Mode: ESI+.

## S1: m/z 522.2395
116.070 9 C5H10NO2+
120.079 10 C8H10N+
198.090 11 C13H12NO+
210.090 13 C14H12NO+
213.121 75 C10H17N2O3+
214.125 9
228.099 21 C9H14N3O4+
229.106 7 C11H17O5+
245.125 8
246.110 34
264.120 100
265.123 15
277.125 9 C19H17O2+
279.131 10
282.131 19
295.141 25
325.151 20
343.161 93
344.166 24
360.190 8 C19H26N3O4+
361.174 8 C19H25N2O5+
371.156 9
438.198 36
439.201 11
468.209 15 C25H30N3O6+ loss of 3 H2O
486.220 71 C25H32N3O7+ loss of 2 H2O
487.221 17
504.229 10 C25H34N3O8+ loss of H2O
What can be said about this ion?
C25H36N3O9+; most likely C25H35N3O9 as [M+H]+. No structure assigned. RT 3.0 min.
Chance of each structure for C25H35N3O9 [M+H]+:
  O=C(CNC(Cc1ccccc1)C(=O)N1CCCC1C(=O)N1CCCC1C(=O)O)C(O)C(O)C(O)CO (in silico), p=14%
  O=C(O)C1CCCN1C(=O)C1CCCN1C(=O)C(Cc1ccccc1)NCC1(O)OC(CO)C(O)C1O (in silico), p=4%
  something else, p=82%

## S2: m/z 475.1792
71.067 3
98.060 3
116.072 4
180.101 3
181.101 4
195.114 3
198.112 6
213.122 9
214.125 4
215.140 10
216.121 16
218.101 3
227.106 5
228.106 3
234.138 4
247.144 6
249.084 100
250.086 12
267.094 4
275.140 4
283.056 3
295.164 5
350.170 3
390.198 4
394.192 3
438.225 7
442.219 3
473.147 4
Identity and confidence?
Composition C20H28N4NaO8+; not identified further. RT 0.6 min.

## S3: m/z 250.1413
105.033 6 C7H5O+
117.070 5 C9H9+
120.080 7 C8H10N+
121.061 11
131.046 10
133.056 5
136.075 6 C8H10NO+
144.076 4
145.064 26 C10H9O+
146.058 19
147.066 6
148.074 100 C9H10NO+
149.059 6 C9H9O2+
155.057 5
159.081 7 C11H11O+ loss of C3H9NO2
162.093 12 C10H12NO+ loss of C4H8O2
172.085 5
177.053 10 C10H9O3+ loss of C4H11N
187.110 11 C13H15O+ loss of CH5NO2
194.079 8 C10H12NO3+ loss of C4H8
204.134 12
215.021 4
250.139 10
Best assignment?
Composition C14H20NO3+; not identified further. RT 2.9 min.

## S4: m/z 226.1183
70.067 19 C4H8N+
71.068 4
84.045 30 C4H6NO+
95.049 6 C6H7O+
105.035 31 C7H5O+
106.040 4
111.042 3
121.064 6 C8H9O+
125.070 40 C6H9N2O+
149.061 16 C9H9O2+ loss of CH7N3O
150.984 5
153.065 6 C7H9N2O2+ loss of C3H7NO
153.101 8 C8H13N2O+ loss of C2H3NO2
167.072 9 C9H11O3+ loss of CH5N3
181.096 100 C9H13N2O2+ loss of CH3NO
182.101 11
209.091 30 C10H13N2O3+ loss of NH3
209.128 12
210.095 4
Best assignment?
C10H16N3O3+; most likely C10H15N3O3 as [M+H]+. No structure assigned. RT 0.5 min.
Chance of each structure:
  NC(=O)CCC1NC(=O)C2CCCN2C1=O as [M+H]+ (in silico), p=17%
  NC(=O)C1CCC(=O)N2CCCC2C(=O)N1 as [M+H]+, p=6%
  1,7-diazatricyclo[7.3.0.03,7]dodecane-2,6,8-trione, O=C1C2CCC(=O)N2C(=O)C2CCCN12 as [M+NH4]+, p=3%
  something else, p=74%

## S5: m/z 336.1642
86.096 10 C5H12N+
88.040 8 C3H6NO2+
105.034 14 C7H5O+
115.039 9 C5H7O3+
125.047 50
127.039 14 C6H7O3+
128.107 14 C7H14NO+
138.055 15 C7H8NO2+
140.107 12 C8H14NO+
150.063 10
156.100 7 C8H14NO2+
184.060 10 C8H10NO4+
185.067 8 C5H13O7+
188.069 6 C11H10NO2+
194.117 53 C11H16NO2+
203.077 13
212.128 32 C11H18NO3+
215.022 6
222.111 9 C12H16NO3+
230.139 15 C11H20NO4+
240.122 33 C12H18NO4+ loss of C2H8O4
254.138 15 C13H20NO4+ loss of CH6O4
258.133 14 C12H20NO5+ loss of C2H6O3
272.147 100 C13H22NO5+ loss of CH2O2 + H2O
273.152 10
290.162 7 C13H24NO6+ loss of CH2O2
300.142 31 C14H22NO6+ loss of 2 H2O
318.154 20 C14H24NO7+ loss of H2O
Best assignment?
C14H26NO8+; most likely C14H25NO8 as [M+H]+. No structure assigned. Class: Carboxylic acids and derivatives. RT 0.9 min.

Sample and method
Sample origin: Homo sapiens
Mass spectrometer: maXis
Preparation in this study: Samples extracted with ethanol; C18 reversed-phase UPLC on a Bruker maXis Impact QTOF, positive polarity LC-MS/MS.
Method: C18 RP-UPLC maXis Impact positive mode
Clinical group: healthy late preterm infant
Material: feces
Keywords: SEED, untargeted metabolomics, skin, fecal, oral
